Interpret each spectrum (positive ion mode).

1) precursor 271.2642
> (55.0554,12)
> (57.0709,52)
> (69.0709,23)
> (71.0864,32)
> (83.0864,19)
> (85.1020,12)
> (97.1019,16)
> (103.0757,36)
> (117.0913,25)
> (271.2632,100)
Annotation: Likely formula C17H34O2 ([M+H]+, ion C17H35O2+). Likely class: Fatty Acyls. Estimated probability 0.98. tR 61.3 min.
Ranked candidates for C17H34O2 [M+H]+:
Methyl hexadecanoate, CCCCCCCCCCCCCCCC(=O)OC: 38%
not listed: 62%
Peak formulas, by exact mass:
271.2632: C17H35O2+ precursor
117.0913: C6H13O2+
103.0757: C5H11O2+
97.1019: C7H13+
85.1020: C6H13+
83.0864: C6H11+
71.0864: C5H11+
69.0709: C5H9+
57.0709: C4H9+
55.0554: C4H7+

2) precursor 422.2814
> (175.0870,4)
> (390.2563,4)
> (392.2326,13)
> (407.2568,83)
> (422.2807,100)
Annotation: Unassigned. tR 61.6 min.

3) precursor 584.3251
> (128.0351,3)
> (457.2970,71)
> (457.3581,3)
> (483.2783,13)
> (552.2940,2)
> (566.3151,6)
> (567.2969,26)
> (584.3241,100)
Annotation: Level 4: C33H46NO8+. tR 61.4 min.
Peak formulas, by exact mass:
584.3241: C33H46NO8+ precursor
567.2969: C33H43O8+
566.3151: C33H44NO7+
483.2783: C29H39O6+
457.2970: C28H41O5+
128.0351: C5H6NO3+

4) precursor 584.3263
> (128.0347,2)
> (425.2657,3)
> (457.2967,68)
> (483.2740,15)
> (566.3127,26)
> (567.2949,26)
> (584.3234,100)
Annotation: Unknown. tR 61.8 min.

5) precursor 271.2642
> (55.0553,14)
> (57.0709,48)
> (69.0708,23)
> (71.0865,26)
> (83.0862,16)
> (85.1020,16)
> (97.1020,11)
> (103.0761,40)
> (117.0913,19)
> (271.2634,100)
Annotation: Likely formula C17H34O2 ([M+H]+, ion C17H35O2+). Likely class: Fatty Acyls. Estimated probability 0.98. tR 61.2 min.
Ranked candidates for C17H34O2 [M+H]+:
Methyl hexadecanoate, CCCCCCCCCCCCCCCC(=O)OC: 38%
not listed: 62%
Peak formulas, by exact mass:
271.2634: C17H35O2+ precursor
117.0913: C6H13O2+
103.0761: C5H11O2+
97.1020: C7H13+
85.1020: C6H13+
83.0862: C6H11+
71.0865: C5H11+
69.0708: C5H9+
57.0709: C4H9+
55.0553: C4H7+

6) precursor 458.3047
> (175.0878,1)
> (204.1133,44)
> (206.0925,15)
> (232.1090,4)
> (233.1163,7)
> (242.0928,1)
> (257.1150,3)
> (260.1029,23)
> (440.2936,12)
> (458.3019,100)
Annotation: No annotation. tR 62.2 min.

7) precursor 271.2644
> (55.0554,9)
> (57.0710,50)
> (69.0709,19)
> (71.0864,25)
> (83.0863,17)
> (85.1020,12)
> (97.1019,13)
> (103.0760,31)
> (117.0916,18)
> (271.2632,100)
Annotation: Likely formula C17H34O2 ([M+H]+, ion C17H35O2+). Likely class: Fatty Acyls. Estimated probability 0.98. tR 61.1 min.
Ranked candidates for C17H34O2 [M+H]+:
Methyl hexadecanoate, CCCCCCCCCCCCCCCC(=O)OC: 38%
not listed: 62%
Peak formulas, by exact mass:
271.2632: C17H35O2+ precursor
117.0916: C6H13O2+
103.0760: C5H11O2+
97.1019: C7H13+
85.1020: C6H13+
83.0863: C6H11+
71.0864: C5H11+
69.0709: C5H9+
57.0710: C4H9+
55.0554: C4H7+

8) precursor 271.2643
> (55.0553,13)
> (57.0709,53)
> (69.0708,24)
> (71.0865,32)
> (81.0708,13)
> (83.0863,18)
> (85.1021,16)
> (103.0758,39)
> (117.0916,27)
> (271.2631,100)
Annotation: Likely formula C17H34O2 ([M+H]+, ion C17H35O2+). Likely class: Fatty Acyls. Estimated probability 0.98. tR 62.1 min.
Ranked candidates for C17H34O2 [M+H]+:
Methyl hexadecanoate, CCCCCCCCCCCCCCCC(=O)OC: 38%
not listed: 62%
Peak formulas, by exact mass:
271.2631: C17H35O2+ precursor
117.0916: C6H13O2+
103.0758: C5H11O2+
85.1021: C6H13+
83.0863: C6H11+
81.0708: C6H9+
71.0865: C5H11+
69.0708: C5H9+
57.0709: C4H9+
55.0553: C4H7+

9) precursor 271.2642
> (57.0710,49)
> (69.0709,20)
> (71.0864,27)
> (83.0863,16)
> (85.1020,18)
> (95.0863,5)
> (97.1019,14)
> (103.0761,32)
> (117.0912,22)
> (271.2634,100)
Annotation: Likely formula C17H34O2 ([M+H]+, ion C17H35O2+). Likely class: Fatty Acyls. Estimated probability 0.98. tR 61.3 min.
Ranked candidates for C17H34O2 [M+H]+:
Methyl hexadecanoate, CCCCCCCCCCCCCCCC(=O)OC: 38%
not listed: 62%
Peak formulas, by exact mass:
271.2634: C17H35O2+ precursor
117.0912: C6H13O2+
103.0761: C5H11O2+
97.1019: C7H13+
95.0863: C7H11+
85.1020: C6H13+
83.0863: C6H11+
71.0864: C5H11+
69.0709: C5H9+
57.0710: C4H9+

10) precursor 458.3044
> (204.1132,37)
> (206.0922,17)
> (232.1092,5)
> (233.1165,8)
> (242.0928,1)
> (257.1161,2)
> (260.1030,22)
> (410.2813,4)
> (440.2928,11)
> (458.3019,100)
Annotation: Unknown. tR 62.2 min.

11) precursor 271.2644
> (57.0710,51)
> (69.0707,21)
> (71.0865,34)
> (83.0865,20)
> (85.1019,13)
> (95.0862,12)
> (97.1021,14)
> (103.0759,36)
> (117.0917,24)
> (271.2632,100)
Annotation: Likely formula C17H34O2 ([M+H]+, ion C17H35O2+). Likely class: Fatty Acyls. Estimated probability 0.98. tR 61.8 min.
Ranked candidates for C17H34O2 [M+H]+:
Methyl hexadecanoate, CCCCCCCCCCCCCCCC(=O)OC: 38%
not listed: 62%
Peak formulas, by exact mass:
271.2632: C17H35O2+ precursor
117.0917: C6H13O2+
103.0759: C5H11O2+
97.1021: C7H13+
95.0862: C7H11+
85.1019: C6H13+
83.0865: C6H11+
71.0865: C5H11+
69.0707: C5H9+
57.0710: C4H9+

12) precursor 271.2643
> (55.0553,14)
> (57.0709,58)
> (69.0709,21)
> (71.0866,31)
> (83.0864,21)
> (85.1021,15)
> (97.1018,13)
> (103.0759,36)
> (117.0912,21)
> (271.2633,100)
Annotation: Likely formula C17H34O2 ([M+H]+, ion C17H35O2+). Likely class: Fatty Acyls. Estimated probability 0.98. tR 61.8 min.
Ranked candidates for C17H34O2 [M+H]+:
Methyl hexadecanoate, CCCCCCCCCCCCCCCC(=O)OC: 38%
not listed: 62%
Peak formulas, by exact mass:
271.2633: C17H35O2+ precursor
117.0912: C6H13O2+
103.0759: C5H11O2+
97.1018: C7H13+
85.1021: C6H13+
83.0864: C6H11+
71.0866: C5H11+
69.0709: C5H9+
57.0709: C4H9+
55.0553: C4H7+

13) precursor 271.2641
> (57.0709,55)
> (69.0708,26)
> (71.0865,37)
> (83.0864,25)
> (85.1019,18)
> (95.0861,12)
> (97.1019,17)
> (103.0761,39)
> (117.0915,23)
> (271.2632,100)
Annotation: Likely formula C17H34O2 ([M+H]+, ion C17H35O2+). Likely class: Fatty Acyls. Estimated probability 0.98. tR 62.0 min.
Ranked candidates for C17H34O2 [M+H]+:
Methyl hexadecanoate, CCCCCCCCCCCCCCCC(=O)OC: 38%
not listed: 62%
Peak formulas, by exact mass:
271.2632: C17H35O2+ precursor
117.0915: C6H13O2+
103.0761: C5H11O2+
97.1019: C7H13+
95.0861: C7H11+
85.1019: C6H13+
83.0864: C6H11+
71.0865: C5H11+
69.0708: C5H9+
57.0709: C4H9+

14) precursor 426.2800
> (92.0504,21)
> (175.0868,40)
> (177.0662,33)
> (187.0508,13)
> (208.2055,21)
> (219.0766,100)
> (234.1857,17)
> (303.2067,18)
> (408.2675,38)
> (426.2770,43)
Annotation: Unassigned. tR 61.6 min.

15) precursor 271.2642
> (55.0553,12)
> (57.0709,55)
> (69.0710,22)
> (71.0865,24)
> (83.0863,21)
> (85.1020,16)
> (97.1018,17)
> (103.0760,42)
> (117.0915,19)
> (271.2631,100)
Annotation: Likely formula C17H34O2 ([M+H]+, ion C17H35O2+). Likely class: Fatty Acyls. Estimated probability 0.98. tR 61.3 min.
Ranked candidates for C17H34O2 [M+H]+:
Methyl hexadecanoate, CCCCCCCCCCCCCCCC(=O)OC: 38%
not listed: 62%
Peak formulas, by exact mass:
271.2631: C17H35O2+ precursor
117.0915: C6H13O2+
103.0760: C5H11O2+
97.1018: C7H13+
85.1020: C6H13+
83.0863: C6H11+
71.0865: C5H11+
69.0710: C5H9+
57.0709: C4H9+
55.0553: C4H7+

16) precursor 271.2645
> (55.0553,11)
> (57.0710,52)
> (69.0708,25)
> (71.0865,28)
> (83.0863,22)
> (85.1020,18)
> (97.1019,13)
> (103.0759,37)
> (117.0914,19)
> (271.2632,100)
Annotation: Likely formula C17H34O2 ([M+H]+, ion C17H35O2+). Likely class: Fatty Acyls. Estimated probability 0.98. tR 62.2 min.
Ranked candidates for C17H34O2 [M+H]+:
Methyl hexadecanoate, CCCCCCCCCCCCCCCC(=O)OC: 38%
not listed: 62%
Peak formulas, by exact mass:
271.2632: C17H35O2+ precursor
117.0914: C6H13O2+
103.0759: C5H11O2+
97.1019: C7H13+
85.1020: C6H13+
83.0863: C6H11+
71.0865: C5H11+
69.0708: C5H9+
57.0710: C4H9+
55.0553: C4H7+

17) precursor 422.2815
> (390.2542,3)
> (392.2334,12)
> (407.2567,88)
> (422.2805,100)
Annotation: Not annotated. tR 61.5 min.

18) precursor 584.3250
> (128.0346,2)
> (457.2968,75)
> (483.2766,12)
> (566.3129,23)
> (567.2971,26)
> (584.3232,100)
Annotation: Level 4: C33H46NO8+. tR 61.7 min.
Peak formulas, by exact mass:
584.3232: C33H46NO8+ precursor
567.2971: C33H43O8+
566.3129: C33H44NO7+
483.2766: C29H39O6+
457.2968: C28H41O5+

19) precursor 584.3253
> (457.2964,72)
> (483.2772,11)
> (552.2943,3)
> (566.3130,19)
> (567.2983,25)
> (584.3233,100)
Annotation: Precursor ion composition C33H46NO8+; no structure assigned. tR 61.7 min.
Peak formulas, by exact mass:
584.3233: C33H46NO8+ precursor
567.2983: C33H43O8+
566.3130: C33H44NO7+
483.2772: C29H39O6+
457.2964: C28H41O5+

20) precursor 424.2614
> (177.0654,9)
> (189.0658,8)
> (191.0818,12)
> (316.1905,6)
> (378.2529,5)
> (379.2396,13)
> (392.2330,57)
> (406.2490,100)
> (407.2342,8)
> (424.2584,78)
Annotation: Unassigned. tR 61.4 min.

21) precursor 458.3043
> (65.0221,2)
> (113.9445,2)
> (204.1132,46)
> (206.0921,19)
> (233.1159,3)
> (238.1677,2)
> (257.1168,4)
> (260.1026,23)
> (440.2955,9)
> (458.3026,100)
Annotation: Unknown. tR 61.9 min.

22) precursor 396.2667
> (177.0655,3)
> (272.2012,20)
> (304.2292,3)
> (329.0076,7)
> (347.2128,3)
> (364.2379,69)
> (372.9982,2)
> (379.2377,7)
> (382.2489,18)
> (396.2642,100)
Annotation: No annotation. tR 61.1 min.

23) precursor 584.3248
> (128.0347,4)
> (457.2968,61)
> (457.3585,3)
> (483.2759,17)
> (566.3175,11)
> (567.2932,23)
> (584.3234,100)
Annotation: Unknown. tR 61.5 min.

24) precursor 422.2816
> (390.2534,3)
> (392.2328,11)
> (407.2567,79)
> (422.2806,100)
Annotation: Unassigned. tR 61.7 min.

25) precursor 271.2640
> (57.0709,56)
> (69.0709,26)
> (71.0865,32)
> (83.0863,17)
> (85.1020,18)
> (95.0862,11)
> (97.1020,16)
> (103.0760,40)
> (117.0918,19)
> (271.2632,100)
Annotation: Likely formula C17H34O2 ([M+H]+, ion C17H35O2+). Likely class: Fatty Acyls. Estimated probability 0.98. tR 61.4 min.
Ranked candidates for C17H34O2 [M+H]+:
Methyl hexadecanoate, CCCCCCCCCCCCCCCC(=O)OC: 38%
not listed: 62%
Peak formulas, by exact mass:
271.2632: C17H35O2+ precursor
117.0918: C6H13O2+
103.0760: C5H11O2+
97.1020: C7H13+
95.0862: C7H11+
85.1020: C6H13+
83.0863: C6H11+
71.0865: C5H11+
69.0709: C5H9+
57.0709: C4H9+

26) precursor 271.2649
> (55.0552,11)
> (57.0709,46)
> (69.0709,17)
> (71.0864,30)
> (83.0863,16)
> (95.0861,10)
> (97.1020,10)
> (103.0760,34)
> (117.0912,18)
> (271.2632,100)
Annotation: Likely formula C17H34O2 ([M+H]+, ion C17H35O2+). Likely class: Fatty Acyls. Estimated probability 0.98. tR 62.3 min.
Ranked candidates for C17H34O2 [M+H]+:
Methyl hexadecanoate, CCCCCCCCCCCCCCCC(=O)OC: 38%
not listed: 62%
Peak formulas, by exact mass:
271.2632: C17H35O2+ precursor
117.0912: C6H13O2+
103.0760: C5H11O2+
97.1020: C7H13+
95.0861: C7H11+
83.0863: C6H11+
71.0864: C5H11+
69.0709: C5H9+
57.0709: C4H9+
55.0552: C4H7+

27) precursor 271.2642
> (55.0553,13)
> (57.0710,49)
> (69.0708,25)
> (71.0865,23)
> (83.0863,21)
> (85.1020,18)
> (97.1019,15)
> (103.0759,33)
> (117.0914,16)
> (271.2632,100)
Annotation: Likely formula C17H34O2 ([M+H]+, ion C17H35O2+). Likely class: Fatty Acyls. Estimated probability 0.97. tR 61.9 min.
Ranked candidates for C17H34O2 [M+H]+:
Methyl hexadecanoate, CCCCCCCCCCCCCCCC(=O)OC: 38%
not listed: 62%
Peak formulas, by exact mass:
271.2632: C17H35O2+ precursor
117.0914: C6H13O2+
103.0759: C5H11O2+
97.1019: C7H13+
85.1020: C6H13+
83.0863: C6H11+
71.0865: C5H11+
69.0708: C5H9+
57.0710: C4H9+
55.0553: C4H7+

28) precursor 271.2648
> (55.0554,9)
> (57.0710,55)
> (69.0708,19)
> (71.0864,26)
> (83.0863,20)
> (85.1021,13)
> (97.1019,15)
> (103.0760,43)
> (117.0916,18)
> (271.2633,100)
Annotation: Likely formula C17H34O2 ([M+H]+, ion C17H35O2+). Likely class: Fatty Acyls. Estimated probability 0.98. tR 62.2 min.
Ranked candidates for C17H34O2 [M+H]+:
Methyl hexadecanoate, CCCCCCCCCCCCCCCC(=O)OC: 38%
not listed: 62%
Peak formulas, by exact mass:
271.2633: C17H35O2+ precursor
117.0916: C6H13O2+
103.0760: C5H11O2+
97.1019: C7H13+
85.1021: C6H13+
83.0863: C6H11+
71.0864: C5H11+
69.0708: C5H9+
57.0710: C4H9+
55.0554: C4H7+

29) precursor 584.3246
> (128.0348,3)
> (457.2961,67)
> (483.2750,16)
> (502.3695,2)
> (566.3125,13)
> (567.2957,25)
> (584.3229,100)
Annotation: Level 4: C32H43N5O4 | [M+Na]+. tR 61.6 min.
Peak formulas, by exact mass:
584.3229: C32H43N5NaO4+ precursor
567.2957: C32H40N4NaO4+
566.3125: C32H41N5NaO3+
483.2750: C28H36N4NaO2+
457.2961: C27H38N4NaO+
128.0348: C5H6NO3+

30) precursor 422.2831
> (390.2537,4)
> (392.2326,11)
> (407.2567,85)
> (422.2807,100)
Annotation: Unknown. tR 61.8 min.

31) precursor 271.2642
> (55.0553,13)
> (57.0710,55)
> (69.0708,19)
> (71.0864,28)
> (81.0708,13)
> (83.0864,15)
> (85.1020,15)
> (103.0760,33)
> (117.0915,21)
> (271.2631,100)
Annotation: Likely formula C17H34O2 ([M+H]+, ion C17H35O2+). Likely class: Fatty Acyls. Estimated probability 0.99. tR 61.4 min.
Ranked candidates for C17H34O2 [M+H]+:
Methyl hexadecanoate, CCCCCCCCCCCCCCCC(=O)OC: 38%
not listed: 62%
Peak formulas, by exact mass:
271.2631: C17H35O2+ precursor
117.0915: C6H13O2+
103.0760: C5H11O2+
85.1020: C6H13+
83.0864: C6H11+
81.0708: C6H9+
71.0864: C5H11+
69.0708: C5H9+
57.0710: C4H9+
55.0553: C4H7+

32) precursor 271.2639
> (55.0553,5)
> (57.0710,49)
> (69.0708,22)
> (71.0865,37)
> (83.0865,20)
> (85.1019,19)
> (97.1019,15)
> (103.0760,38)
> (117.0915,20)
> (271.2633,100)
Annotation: Likely formula C17H34O2 ([M+H]+, ion C17H35O2+). Likely class: Fatty Acyls. Estimated probability 0.98. tR 61.5 min.
Ranked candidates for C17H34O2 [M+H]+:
Methyl hexadecanoate, CCCCCCCCCCCCCCCC(=O)OC: 38%
not listed: 62%
Peak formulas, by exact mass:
271.2633: C17H35O2+ precursor
117.0915: C6H13O2+
103.0760: C5H11O2+
97.1019: C7H13+
85.1019: C6H13+
83.0865: C6H11+
71.0865: C5H11+
69.0708: C5H9+
57.0710: C4H9+
55.0553: C4H7+

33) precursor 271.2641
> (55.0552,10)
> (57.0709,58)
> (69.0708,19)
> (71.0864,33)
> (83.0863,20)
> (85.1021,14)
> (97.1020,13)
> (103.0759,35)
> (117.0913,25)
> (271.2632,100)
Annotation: Likely formula C17H34O2 ([M+H]+, ion C17H35O2+). Likely class: Fatty Acyls. Estimated probability 0.98. tR 62.0 min.
Ranked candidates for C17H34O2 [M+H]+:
Methyl hexadecanoate, CCCCCCCCCCCCCCCC(=O)OC: 38%
not listed: 62%
Peak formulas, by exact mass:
271.2632: C17H35O2+ precursor
117.0913: C6H13O2+
103.0759: C5H11O2+
97.1020: C7H13+
85.1021: C6H13+
83.0863: C6H11+
71.0864: C5H11+
69.0708: C5H9+
57.0709: C4H9+
55.0552: C4H7+

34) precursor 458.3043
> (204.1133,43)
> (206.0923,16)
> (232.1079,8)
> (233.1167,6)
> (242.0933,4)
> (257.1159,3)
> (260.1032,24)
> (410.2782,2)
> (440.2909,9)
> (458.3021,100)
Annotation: Unassigned. tR 62.0 min.

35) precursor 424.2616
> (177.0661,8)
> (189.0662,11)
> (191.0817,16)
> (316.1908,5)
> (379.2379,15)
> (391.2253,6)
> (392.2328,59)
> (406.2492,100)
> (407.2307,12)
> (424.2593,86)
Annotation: Unknown. tR 61.4 min.

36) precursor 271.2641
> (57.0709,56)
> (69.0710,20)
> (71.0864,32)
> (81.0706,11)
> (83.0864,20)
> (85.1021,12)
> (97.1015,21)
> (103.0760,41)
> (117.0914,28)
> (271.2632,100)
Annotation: Likely formula C17H34O2 ([M+H]+, ion C17H35O2+). Likely class: Fatty Acyls. Estimated probability 0.98. tR 61.9 min.
Ranked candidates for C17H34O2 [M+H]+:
Methyl hexadecanoate, CCCCCCCCCCCCCCCC(=O)OC: 38%
not listed: 62%
Peak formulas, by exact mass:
271.2632: C17H35O2+ precursor
117.0914: C6H13O2+
103.0760: C5H11O2+
97.1015: C7H13+
85.1021: C6H13+
83.0864: C6H11+
81.0706: C6H9+
71.0864: C5H11+
69.0710: C5H9+
57.0709: C4H9+

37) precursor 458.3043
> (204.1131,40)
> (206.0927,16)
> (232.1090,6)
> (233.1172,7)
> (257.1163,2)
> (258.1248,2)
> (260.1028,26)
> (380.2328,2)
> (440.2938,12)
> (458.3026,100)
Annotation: Unassigned. tR 62.0 min.

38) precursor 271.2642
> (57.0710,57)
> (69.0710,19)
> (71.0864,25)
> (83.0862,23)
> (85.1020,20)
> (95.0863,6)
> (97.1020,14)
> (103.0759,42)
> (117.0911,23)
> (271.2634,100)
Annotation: Likely formula C17H34O2 ([M+H]+, ion C17H35O2+). Likely class: Fatty Acyls. Estimated probability 0.98. tR 61.4 min.
Ranked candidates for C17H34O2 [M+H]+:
Methyl hexadecanoate, CCCCCCCCCCCCCCCC(=O)OC: 38%
not listed: 62%
Peak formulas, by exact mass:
271.2634: C17H35O2+ precursor
117.0911: C6H13O2+
103.0759: C5H11O2+
97.1020: C7H13+
95.0863: C7H11+
85.1020: C6H13+
83.0862: C6H11+
71.0864: C5H11+
69.0710: C5H9+
57.0710: C4H9+

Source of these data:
Species: Streptomyces coelicolor
Instrument: Diones UltiMate 3000
Preparation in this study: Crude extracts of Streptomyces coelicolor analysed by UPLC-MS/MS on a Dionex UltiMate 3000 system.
Dataset: Streptomyces data August 2019
Repository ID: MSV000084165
